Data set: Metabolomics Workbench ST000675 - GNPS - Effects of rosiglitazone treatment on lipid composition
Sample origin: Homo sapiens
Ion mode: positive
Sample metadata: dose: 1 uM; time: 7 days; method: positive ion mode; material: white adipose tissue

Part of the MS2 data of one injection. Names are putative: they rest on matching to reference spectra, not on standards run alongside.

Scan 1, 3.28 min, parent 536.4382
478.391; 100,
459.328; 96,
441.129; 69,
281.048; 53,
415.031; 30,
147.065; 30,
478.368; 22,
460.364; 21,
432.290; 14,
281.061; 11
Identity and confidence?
Not annotated.

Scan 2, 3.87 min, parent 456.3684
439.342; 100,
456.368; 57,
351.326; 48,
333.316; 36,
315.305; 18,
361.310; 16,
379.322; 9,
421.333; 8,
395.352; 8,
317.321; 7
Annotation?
Fragments: 439.342 C26H47O5+, 351.326 C23H43O2+. The ion is C26H50NO5+. Likely class: Fatty Acyls. (p = 0.99)

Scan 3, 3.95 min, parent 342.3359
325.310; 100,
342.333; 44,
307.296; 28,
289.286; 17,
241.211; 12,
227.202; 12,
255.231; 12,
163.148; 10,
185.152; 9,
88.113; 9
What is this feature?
Assigned ions: 325.310 C21H41O2+, 255.231 C16H31O2+, 227.202 C14H27O2+. The ion is C21H44NO2+. (p = 0.99).
Candidates for C21H40O2 [M+NH4]+, with the chance of each: 10-[(1R,2S)-2-octylcyclopropyl]decanoic acid, CCCCCCCCC1CC1CCCCCCCCCC(=O)O (0.10); other (0.90)

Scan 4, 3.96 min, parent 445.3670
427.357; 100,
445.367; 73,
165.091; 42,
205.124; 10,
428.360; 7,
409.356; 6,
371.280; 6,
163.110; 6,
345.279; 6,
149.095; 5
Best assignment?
Assigned ions: 427.357 C29H47O2+, 345.279 C23H37O2+, 205.124 C13H17O2+, 165.091 C10H13O2+. The ion is C29H49O3+. Likely class: Prenol lipids. (p = 1.00).
Candidates for C29H48O3 [M+H]+, with the chance of each: Cc1c(C)c2c(c(C)c1O)CCC(C)(CCCC(C)CCCC(C)CCCC(C)C=O)O2 (in silico) (0.09); CC(C)=CCCC(C)CCCC(C)CCCC(C)(O)CCC1=C(C)C(=O)C(C)=C(C)C1=O (0.03); other (0.88)

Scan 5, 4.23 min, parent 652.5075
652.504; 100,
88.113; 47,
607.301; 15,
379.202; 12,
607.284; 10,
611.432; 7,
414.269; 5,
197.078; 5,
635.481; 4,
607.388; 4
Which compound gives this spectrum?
Not annotated.

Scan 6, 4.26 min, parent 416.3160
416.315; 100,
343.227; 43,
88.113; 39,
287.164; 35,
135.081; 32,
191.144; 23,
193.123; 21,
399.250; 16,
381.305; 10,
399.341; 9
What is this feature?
Main product ions: 343.227 C22H31O3+, 287.164 C18H23O3+, 191.144 C13H19O+, 135.081 C9H11O+. The ion is C26H42NO3+. Likely class: Benzene and substituted derivatives. (p = 0.93)

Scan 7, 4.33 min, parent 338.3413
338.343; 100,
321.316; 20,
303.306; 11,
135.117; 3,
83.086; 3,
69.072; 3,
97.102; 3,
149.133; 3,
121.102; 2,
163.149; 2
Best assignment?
Peaks explained: 321.316 C22H41O+, 303.306 C22H39+, 149.133 C11H17+, 135.117 C10H15+, 97.102 C7H13+, 83.086 C6H11+. C22H43NO, seen as [M+H]+: FA 22:1 amide. Compound class: fatty acid amide.

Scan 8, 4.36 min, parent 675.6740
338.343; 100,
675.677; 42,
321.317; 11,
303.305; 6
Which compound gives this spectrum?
Main product ions: 338.343 C22H44NO+, 321.317 C22H41O+, 303.305 C22H39+. The ion is C44H87N2O2+. Likely class: Fatty Acyls. (p = 0.98)

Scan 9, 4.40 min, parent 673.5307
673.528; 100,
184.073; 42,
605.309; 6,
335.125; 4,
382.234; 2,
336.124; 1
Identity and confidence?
Level 3: SM 32:2;O2 | C37H73N2O6P | [M+H]+. Sum composition; the individual chains are not resolved.

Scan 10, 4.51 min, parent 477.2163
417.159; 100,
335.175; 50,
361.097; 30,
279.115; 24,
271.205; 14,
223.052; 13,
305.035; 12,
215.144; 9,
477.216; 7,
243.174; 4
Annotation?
Not annotated.

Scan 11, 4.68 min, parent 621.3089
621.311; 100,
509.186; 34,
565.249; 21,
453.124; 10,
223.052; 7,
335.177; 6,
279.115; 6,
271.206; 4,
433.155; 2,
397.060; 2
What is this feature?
Assigned ions: 565.249 C29H43O7P2+, 509.186 C25H35O7P2+. C33H51O7P2+; most likely C33H50O7P2 as [M+H]+. No structure assigned. Likely class: Benzene and substituted derivatives. (p = 0.94).
Candidates for C33H50O7P2 [M+H]+, with the chance of each: CC(C)(C)c1ccc(OP2OCC3(CO2)COP(=O)(Oc2ccc(C(C)(C)C)cc2C(C)(C)C)OC3)c(C(C)(C)C)c1 (0.30); CC(C)(C)c1ccc(OP2(=O)OCC3(CO2)COP(=O)(c2ccc(C(C)(C)C)cc2C(C)(C)C)OC3)c(C(C)(C)C)c1 (in silico) (0.04); other (0.66)

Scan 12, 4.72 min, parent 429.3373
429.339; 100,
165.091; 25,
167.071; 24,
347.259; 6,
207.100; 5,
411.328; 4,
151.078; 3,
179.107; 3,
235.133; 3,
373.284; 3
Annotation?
Main product ions: 167.071 C9H11O3+, 165.091 C10H13O2+. The ion is C28H45O3+. (p = 0.97)

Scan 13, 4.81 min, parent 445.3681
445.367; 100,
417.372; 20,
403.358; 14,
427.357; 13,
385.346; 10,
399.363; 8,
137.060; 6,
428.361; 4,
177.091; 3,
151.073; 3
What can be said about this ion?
The ion is C29H49O3+. (p = 0.97)

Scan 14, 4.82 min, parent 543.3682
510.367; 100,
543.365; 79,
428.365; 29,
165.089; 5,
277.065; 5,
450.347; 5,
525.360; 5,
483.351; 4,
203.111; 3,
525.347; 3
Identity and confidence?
Not annotated.

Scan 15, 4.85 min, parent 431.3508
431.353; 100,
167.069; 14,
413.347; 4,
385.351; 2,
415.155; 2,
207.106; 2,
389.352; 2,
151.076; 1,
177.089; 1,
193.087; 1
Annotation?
Assigned ions: 193.087 C11H13O3+, 167.069 C9H11O3+, 151.076 C9H11O2+. The ion is C28H47O3+. (p = 0.93)

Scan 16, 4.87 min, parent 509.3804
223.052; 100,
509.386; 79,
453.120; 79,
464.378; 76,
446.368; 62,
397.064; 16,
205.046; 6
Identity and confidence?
Unknown.

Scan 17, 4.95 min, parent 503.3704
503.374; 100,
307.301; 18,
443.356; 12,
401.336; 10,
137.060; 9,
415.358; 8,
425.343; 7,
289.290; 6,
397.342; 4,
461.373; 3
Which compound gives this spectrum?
The ion is C31H51O5+. (p = 0.98)

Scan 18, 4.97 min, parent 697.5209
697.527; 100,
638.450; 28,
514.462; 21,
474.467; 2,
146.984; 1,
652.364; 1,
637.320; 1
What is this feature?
Lipid SM 32:1;O2 (C37H75N2O6P, [M+Na]+); chains and positions are not fixed. (p = 0.96)

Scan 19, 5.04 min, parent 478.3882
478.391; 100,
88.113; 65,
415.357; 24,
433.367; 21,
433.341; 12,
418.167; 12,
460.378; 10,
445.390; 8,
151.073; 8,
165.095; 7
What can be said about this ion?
Main product ions: 415.357 C28H47O2+, 88.113 C5H14N+. Best ion formula, uncertain: C29H52NO4+. (p = 0.69)

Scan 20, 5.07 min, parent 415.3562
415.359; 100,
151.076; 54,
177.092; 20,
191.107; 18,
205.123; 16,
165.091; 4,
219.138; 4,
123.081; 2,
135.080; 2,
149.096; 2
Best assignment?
Main product ions: 205.123 C13H17O2+, 191.107 C12H15O2+, 177.092 C11H13O2+, 151.076 C9H11O2+. The ion is C28H47O2+. (p = 0.99) May be an in-source fragment of 19.
